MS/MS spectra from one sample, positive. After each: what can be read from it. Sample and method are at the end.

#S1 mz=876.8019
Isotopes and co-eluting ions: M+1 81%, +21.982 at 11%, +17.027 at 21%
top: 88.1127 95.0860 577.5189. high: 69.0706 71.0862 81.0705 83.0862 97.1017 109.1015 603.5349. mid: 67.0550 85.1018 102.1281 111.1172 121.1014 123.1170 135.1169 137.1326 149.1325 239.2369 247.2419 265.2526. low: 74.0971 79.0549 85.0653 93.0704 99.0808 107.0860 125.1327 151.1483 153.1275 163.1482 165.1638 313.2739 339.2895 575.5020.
Ion formula C55H106NO6+; adduct and structure open. Class: Glycerolipids. Confidence 1.00. Elutes at 1823 s. Energy setting: 30.
Assigned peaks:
- 67.0550: C5H7+
- 69.0706: C5H9+
- 71.0862: C5H11+
- 81.0705: C6H9+
- 83.0862: C6H11+
- 85.0653: C5H9O+
- 85.1018: C6H13+
- 93.0704: C7H9+
- 95.0860: C7H11+
- 97.1017: C7H13+
- 107.0860: C8H11+
- 109.1015: C8H13+
- 111.1172: C8H15+
- 121.1014: C9H13+
- 123.1170: C9H15+
- 125.1327: C9H17+
- 135.1169: C10H15+
- 137.1326: C10H17+
- 149.1325: C11H17+
- 151.1483: C11H19+
- 163.1482: C12H19+
- 165.1638: C12H21+
- 239.2369: C16H31O+
- 247.2419: C18H31+
- 265.2526: C18H33O+
- 313.2739: C19H37O3+
- 339.2895: C21H39O3+
- 575.5020: C37H67O4+
- 577.5189: C37H69O4+
- 603.5349: C39H71O4+

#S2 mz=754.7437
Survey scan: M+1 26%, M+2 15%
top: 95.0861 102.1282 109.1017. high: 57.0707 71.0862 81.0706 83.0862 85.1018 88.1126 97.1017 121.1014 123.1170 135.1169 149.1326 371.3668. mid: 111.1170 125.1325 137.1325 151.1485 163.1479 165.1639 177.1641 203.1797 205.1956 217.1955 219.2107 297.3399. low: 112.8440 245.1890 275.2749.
Ion formula C51H96NO2+; adduct and structure open. Class: Steroids and steroid derivatives. Confidence 0.97. Elutes at 1816 s. Energy setting: 30.
Assigned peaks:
- 57.0707: C4H9+
- 71.0862: C5H11+
- 81.0706: C6H9+
- 83.0862: C6H11+
- 85.1018: C6H13+
- 95.0861: C7H11+
- 97.1017: C7H13+
- 109.1017: C8H13+
- 111.1170: C8H15+
- 121.1014: C9H13+
- 123.1170: C9H15+
- 125.1325: C9H17+
- 135.1169: C10H15+
- 137.1325: C10H17+
- 149.1326: C11H17+
- 151.1485: C11H19+
- 163.1479: C12H19+
- 165.1639: C12H21+
- 177.1641: C13H21+
- 203.1797: C15H23+
- 205.1956: C15H25+
- 217.1955: C16H25+
- 219.2107: C16H27+
- 245.1890: C17H25O+
- 275.2749: C20H35+
- 371.3668: C27H47+

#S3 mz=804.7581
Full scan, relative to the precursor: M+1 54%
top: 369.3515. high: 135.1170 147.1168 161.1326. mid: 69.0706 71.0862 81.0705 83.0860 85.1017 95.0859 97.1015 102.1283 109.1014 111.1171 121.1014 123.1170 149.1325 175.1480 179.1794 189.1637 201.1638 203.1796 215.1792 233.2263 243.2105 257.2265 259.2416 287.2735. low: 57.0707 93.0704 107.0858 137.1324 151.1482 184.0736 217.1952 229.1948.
Precursor ion composition C55H98NO2+; no structure assigned. Elutes at 1795 s. Energy setting: 30.
Assigned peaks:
- 57.0707: C4H9+
- 69.0706: C5H9+
- 71.0862: C5H11+
- 81.0705: C6H9+
- 83.0860: C6H11+
- 85.1017: C6H13+
- 93.0704: C7H9+
- 95.0859: C7H11+
- 97.1015: C7H13+
- 102.1283: C6H16N+
- 107.0858: C8H11+
- 109.1014: C8H13+
- 111.1171: C8H15+
- 121.1014: C9H13+
- 123.1170: C9H15+
- 135.1170: C10H15+
- 137.1324: C10H17+
- 147.1168: C11H15+
- 149.1325: C11H17+
- 151.1482: C11H19+
- 161.1326: C12H17+
- 175.1480: C13H19+
- 179.1794: C13H23+
- 189.1637: C14H21+
- 201.1638: C15H21+
- 203.1796: C15H23+
- 215.1792: C16H23+
- 217.1952: C16H25+
- 229.1948: C17H25+
- 233.2263: C17H29+
- 243.2105: C18H27+
- 257.2265: C19H29+
- 259.2416: C19H31+
- 287.2735: C21H35+
- 369.3515: C27H45+

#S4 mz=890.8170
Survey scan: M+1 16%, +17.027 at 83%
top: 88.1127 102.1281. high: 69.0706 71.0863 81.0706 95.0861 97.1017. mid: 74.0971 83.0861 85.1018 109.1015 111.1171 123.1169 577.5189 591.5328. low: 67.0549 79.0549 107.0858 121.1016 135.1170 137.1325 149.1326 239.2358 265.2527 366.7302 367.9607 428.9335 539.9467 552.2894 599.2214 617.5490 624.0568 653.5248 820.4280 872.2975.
Ion formula C56H108NO6+; adduct and structure open. Class: Glycerolipids. Confidence 0.98. Elutes at 1814 s. Energy setting: 30.
Assigned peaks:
- 67.0549: C5H7+
- 69.0706: C5H9+
- 71.0863: C5H11+
- 79.0549: C6H7+
- 81.0706: C6H9+
- 83.0861: C6H11+
- 85.1018: C6H13+
- 95.0861: C7H11+
- 97.1017: C7H13+
- 107.0858: C8H11+
- 109.1015: C8H13+
- 111.1171: C8H15+
- 121.1016: C9H13+
- 123.1169: C9H15+
- 135.1170: C10H15+
- 137.1325: C10H17+
- 149.1326: C11H17+
- 265.2527: C18H33O+
- 577.5189: C37H69O4+
- 591.5328: C38H71O4+
- 617.5490: C40H73O4+

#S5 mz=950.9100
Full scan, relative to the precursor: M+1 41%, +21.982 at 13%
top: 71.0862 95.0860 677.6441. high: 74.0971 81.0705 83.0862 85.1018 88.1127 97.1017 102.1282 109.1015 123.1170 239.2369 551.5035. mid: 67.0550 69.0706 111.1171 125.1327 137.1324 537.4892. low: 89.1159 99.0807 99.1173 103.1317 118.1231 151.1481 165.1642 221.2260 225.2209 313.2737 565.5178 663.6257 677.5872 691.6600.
Ion formula C60H120NO6+; adduct and structure open. Class: Glycerolipids. Confidence 0.98. Elutes at 1801 s. Energy setting: 30.
Assigned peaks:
- 67.0550: C5H7+
- 69.0706: C5H9+
- 71.0862: C5H11+
- 81.0705: C6H9+
- 83.0862: C6H11+
- 85.1018: C6H13+
- 95.0860: C7H11+
- 97.1017: C7H13+
- 99.1173: C7H15+
- 109.1015: C8H13+
- 111.1171: C8H15+
- 123.1170: C9H15+
- 125.1327: C9H17+
- 137.1324: C10H17+
- 151.1481: C11H19+
- 225.2209: C15H29O+
- 239.2369: C16H31O+
- 313.2737: C19H37O3+
- 537.4892: C34H65O4+
- 551.5035: C35H67O4+
- 565.5178: C36H69O4+
- 663.6257: C43H83O4+
- 677.6441: C44H85O4+
- 691.6600: C45H87O4+

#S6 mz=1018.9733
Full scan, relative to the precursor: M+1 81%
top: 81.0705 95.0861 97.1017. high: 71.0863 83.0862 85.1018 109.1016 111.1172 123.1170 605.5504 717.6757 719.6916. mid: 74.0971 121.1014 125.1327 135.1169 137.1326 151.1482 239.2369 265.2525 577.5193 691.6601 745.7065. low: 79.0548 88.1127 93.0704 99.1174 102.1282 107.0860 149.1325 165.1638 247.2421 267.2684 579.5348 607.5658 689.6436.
Ion formula C65H128NO6+; adduct and structure open. Class: Glycerolipids. Confidence 0.98. Elutes at 1823 s. Energy setting: 30.
Assigned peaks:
- 71.0863: C5H11+
- 79.0548: C6H7+
- 81.0705: C6H9+
- 83.0862: C6H11+
- 85.1018: C6H13+
- 93.0704: C7H9+
- 95.0861: C7H11+
- 97.1017: C7H13+
- 99.1174: C7H15+
- 107.0860: C8H11+
- 109.1016: C8H13+
- 111.1172: C8H15+
- 121.1014: C9H13+
- 123.1170: C9H15+
- 125.1327: C9H17+
- 135.1169: C10H15+
- 137.1326: C10H17+
- 149.1325: C11H17+
- 151.1482: C11H19+
- 165.1638: C12H21+
- 239.2369: C16H31O+
- 247.2421: C18H31+
- 265.2525: C18H33O+
- 267.2684: C18H35O+
- 577.5193: C37H69O4+
- 579.5348: C37H71O4+
- 605.5504: C39H73O4+
- 607.5658: C39H75O4+
- 689.6436: C45H85O4+
- 691.6601: C45H87O4+
- 717.6757: C47H89O4+
- 719.6916: C47H91O4+
- 745.7065: C49H93O4+

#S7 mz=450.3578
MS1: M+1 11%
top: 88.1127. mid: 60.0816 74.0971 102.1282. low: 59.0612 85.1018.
The ion is best explained as C27H48NO4+. Elutes at 1809 s. Energy setting: 30.
Assigned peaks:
- 60.0816: C3H10N+
- 74.0971: C4H12N+
- 88.1127: C5H14N+
- 102.1282: C6H16N+

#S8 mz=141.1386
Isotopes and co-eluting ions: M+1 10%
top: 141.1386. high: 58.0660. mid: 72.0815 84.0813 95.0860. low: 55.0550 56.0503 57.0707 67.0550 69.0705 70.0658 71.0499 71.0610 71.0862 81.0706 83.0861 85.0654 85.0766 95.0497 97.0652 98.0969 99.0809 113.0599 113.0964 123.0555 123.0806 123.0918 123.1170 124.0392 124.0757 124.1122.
Ion formula C8H17N2+; adduct and structure open. Confidence 0.99. Elutes at 1823 s. Energy setting: 30.
Assigned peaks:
- 56.0503: C3H6N+ (loss of C5H11N)
- 57.0707: C4H9+ (loss of C4H8N2)
- 58.0660: C3H8N+ (loss of C5H9N)
- 67.0550: C5H7+ (loss of C3H10N2)
- 69.0705: C5H9+ (loss of C3H8N2)
- 70.0658: C4H8N+ (loss of C4H9N)
- 71.0610: C3H7N2+ (loss of C5H10)
- 71.0862: C5H11+ (loss of C3H6N2)
- 72.0815: C4H10N+ (loss of C4H7N)
- 81.0706: C6H9+ (loss of C2H8N2)
- 84.0813: C5H10N+ (loss of C3H7N)
- 85.0766: C4H9N2+ (loss of C4H8)
- 95.0860: C7H11+ (loss of CH6N2)
- 98.0969: C6H12N+ (loss of C2H5N)
- 124.1122: C8H14N+ (loss of NH3)
- 141.1386: precursor

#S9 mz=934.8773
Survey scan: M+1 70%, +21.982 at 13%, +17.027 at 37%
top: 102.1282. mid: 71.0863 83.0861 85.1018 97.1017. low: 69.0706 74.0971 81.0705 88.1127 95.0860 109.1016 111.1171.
Ion formula C59H116NO6+; adduct and structure open. Class: Glycerolipids. Confidence 0.92. Elutes at 1801 s. Energy setting: 30.
Assigned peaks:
- 69.0706: C5H9+
- 71.0863: C5H11+
- 81.0705: C6H9+
- 83.0861: C6H11+
- 85.1018: C6H13+
- 95.0860: C7H11+
- 97.1017: C7H13+
- 109.1016: C8H13+
- 111.1171: C8H15+

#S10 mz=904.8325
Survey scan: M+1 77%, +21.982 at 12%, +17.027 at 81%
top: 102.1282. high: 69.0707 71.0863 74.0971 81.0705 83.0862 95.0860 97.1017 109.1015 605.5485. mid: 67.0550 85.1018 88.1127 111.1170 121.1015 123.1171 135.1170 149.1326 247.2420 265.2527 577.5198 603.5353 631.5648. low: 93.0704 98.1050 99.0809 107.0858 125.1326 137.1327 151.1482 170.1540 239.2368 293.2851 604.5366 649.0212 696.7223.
Ion formula C57H110NO6+; adduct and structure open. Class: Glycerolipids. Confidence 1.00. Elutes at 1807 s. Energy setting: 30.
Assigned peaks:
- 67.0550: C5H7+
- 69.0707: C5H9+
- 71.0863: C5H11+
- 81.0705: C6H9+
- 83.0862: C6H11+
- 85.1018: C6H13+
- 93.0704: C7H9+
- 95.0860: C7H11+
- 97.1017: C7H13+
- 109.1015: C8H13+
- 111.1170: C8H15+
- 121.1015: C9H13+
- 123.1171: C9H15+
- 125.1326: C9H17+
- 135.1170: C10H15+
- 137.1327: C10H17+
- 149.1326: C11H17+
- 151.1482: C11H19+
- 170.1540: C10H20NO+
- 239.2368: C16H31O+
- 247.2420: C18H31+
- 265.2527: C18H33O+
- 577.5198: C37H69O4+
- 603.5353: C39H71O4+
- 605.5485: C39H73O4+
- 631.5648: C41H75O4+

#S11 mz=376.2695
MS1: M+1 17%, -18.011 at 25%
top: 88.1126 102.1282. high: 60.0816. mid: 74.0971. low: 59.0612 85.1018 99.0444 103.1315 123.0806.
Ion formula probably C19H38NO6+. Confidence 0.60. Elutes at 1823 s. Energy setting: 30.
Assigned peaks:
- 85.1018: C6H13+

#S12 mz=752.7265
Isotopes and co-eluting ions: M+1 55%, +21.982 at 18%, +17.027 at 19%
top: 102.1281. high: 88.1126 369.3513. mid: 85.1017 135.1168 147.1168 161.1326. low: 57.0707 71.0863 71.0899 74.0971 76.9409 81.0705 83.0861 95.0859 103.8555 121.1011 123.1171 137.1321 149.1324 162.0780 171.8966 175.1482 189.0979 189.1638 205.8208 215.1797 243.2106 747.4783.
Level 4: C51H94NO2+. Elutes at 1819 s. Energy setting: 30.
Assigned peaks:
- 57.0707: C4H9+
- 71.0863: C5H11+
- 83.0861: C6H11+
- 85.1017: C6H13+
- 95.0859: C7H11+
- 135.1168: C10H15+
- 137.1321: C10H17+
- 147.1168: C11H15+
- 149.1324: C11H17+
- 161.1326: C12H17+
- 189.1638: C14H21+
- 215.1797: C16H23+
- 243.2106: C18H27+
- 369.3513: C27H45+

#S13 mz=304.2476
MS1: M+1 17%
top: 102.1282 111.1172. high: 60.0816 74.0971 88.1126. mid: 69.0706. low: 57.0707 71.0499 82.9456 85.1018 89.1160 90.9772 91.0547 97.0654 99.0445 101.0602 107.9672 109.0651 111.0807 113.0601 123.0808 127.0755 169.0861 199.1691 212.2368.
Ion formula C16H34NO4+; adduct and structure open. Confidence 0.94. Elutes at 1819 s. Energy setting: 30.
Assigned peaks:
- 69.0706: C5H9+
- 85.1018: C6H13+
- 99.0445: C5H7O2+
- 111.1172: C8H15+
- 113.0601: C6H9O2+
- 123.0808: C8H11O+

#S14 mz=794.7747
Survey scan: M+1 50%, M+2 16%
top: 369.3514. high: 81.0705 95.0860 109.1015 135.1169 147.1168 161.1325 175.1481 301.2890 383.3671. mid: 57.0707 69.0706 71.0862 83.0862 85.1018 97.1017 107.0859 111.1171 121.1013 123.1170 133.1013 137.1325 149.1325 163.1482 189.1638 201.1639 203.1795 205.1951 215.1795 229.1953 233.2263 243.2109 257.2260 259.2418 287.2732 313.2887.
Ion formula probably C54H100NO2+. Confidence 0.51. Elutes at 1833 s. Energy setting: 30.
Assigned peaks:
- 57.0707: C4H9+
- 69.0706: C5H9+
- 71.0862: C5H11+
- 81.0705: C6H9+
- 83.0862: C6H11+
- 85.1018: C6H13+
- 95.0860: C7H11+
- 97.1017: C7H13+
- 107.0859: C8H11+
- 109.1015: C8H13+
- 111.1171: C8H15+
- 121.1013: C9H13+
- 123.1170: C9H15+
- 133.1013: C10H13+
- 135.1169: C10H15+
- 137.1325: C10H17+
- 147.1168: C11H15+
- 149.1325: C11H17+
- 161.1325: C12H17+
- 163.1482: C12H19+
- 175.1481: C13H19+
- 189.1638: C14H21+
- 201.1639: C15H21+
- 203.1795: C15H23+
- 205.1951: C15H25+
- 215.1795: C16H23+
- 229.1953: C17H25+
- 233.2263: C17H29+
- 243.2109: C18H27+
- 257.2260: C19H29+
- 259.2418: C19H31+
- 287.2732: C21H35+
- 301.2890: C22H37+
- 313.2887: C23H37+
- 369.3514: C27H45+
- 383.3671: C28H47+

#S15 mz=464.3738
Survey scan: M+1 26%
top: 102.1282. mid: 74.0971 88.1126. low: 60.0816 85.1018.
Formula only (level 4): ion C28H50NO4+; adduct uncertain. Elutes at 1831 s. Energy setting: 30.
Assigned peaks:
- 60.0816: C3H10N+
- 74.0971: C4H12N+
- 85.1018: C6H13+
- 88.1126: C5H14N+
- 102.1282: C6H16N+

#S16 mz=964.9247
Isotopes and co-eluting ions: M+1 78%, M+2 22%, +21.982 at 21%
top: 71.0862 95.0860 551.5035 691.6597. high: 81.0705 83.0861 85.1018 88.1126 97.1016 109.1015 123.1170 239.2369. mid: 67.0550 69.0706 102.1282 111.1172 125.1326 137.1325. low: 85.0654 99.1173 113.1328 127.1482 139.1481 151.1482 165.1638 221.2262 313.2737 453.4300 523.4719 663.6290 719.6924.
Ion formula C61H122NO6+; adduct and structure open. Class: Glycerolipids. Confidence 0.98. Elutes at 1806 s. Energy setting: 30.
Assigned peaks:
- 67.0550: C5H7+
- 69.0706: C5H9+
- 71.0862: C5H11+
- 81.0705: C6H9+
- 83.0861: C6H11+
- 85.1018: C6H13+
- 95.0860: C7H11+
- 97.1016: C7H13+
- 99.1173: C7H15+
- 109.1015: C8H13+
- 111.1172: C8H15+
- 123.1170: C9H15+
- 125.1326: C9H17+
- 137.1325: C10H17+
- 151.1482: C11H19+
- 221.2262: C16H29+
- 239.2369: C16H31O+
- 313.2737: C19H37O3+
- 551.5035: C35H67O4+
- 691.6597: C45H87O4+

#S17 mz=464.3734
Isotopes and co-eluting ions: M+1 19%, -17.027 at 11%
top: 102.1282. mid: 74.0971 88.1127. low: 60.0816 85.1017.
The ion is best explained as C28H50NO4+. Elutes at 1799 s. Energy setting: 30.
Assigned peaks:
- 60.0816: C3H10N+
- 74.0971: C4H12N+
- 85.1017: C6H13+
- 88.1127: C5H14N+
- 102.1282: C6H16N+

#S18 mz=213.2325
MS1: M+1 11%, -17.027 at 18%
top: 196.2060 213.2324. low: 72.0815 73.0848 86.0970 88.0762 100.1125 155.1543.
Likely formula C13H28N2 ([M+H]+, ion C13H29N2+). Class: Organonitrogen compounds. Confidence 0.96. Elutes at 1833 s. Energy setting: 30.
Possible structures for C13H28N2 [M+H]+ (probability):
- 30% CCCCCC=CCCCNCCCN
- 3% CC(C)=CCCC(C)CNCCCCN
- 67% not listed
Assigned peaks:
- 72.0815: C4H10N+
- 100.1125: C6H14N+
- 155.1543: C9H19N2+ (loss of C4H10)
- 196.2060: C13H26N+ (loss of NH3)
- 213.2324: precursor

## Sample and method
Source: Homo sapiens
Instrument: Thermo Q Exactive Orbitrap
Preparation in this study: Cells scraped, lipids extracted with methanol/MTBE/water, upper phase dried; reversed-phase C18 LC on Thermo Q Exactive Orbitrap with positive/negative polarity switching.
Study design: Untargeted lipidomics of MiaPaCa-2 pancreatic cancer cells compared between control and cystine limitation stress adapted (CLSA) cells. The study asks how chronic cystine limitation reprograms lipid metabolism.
Strain: MiaPaCa-2
Material: pancreatic cancer cells
Extract: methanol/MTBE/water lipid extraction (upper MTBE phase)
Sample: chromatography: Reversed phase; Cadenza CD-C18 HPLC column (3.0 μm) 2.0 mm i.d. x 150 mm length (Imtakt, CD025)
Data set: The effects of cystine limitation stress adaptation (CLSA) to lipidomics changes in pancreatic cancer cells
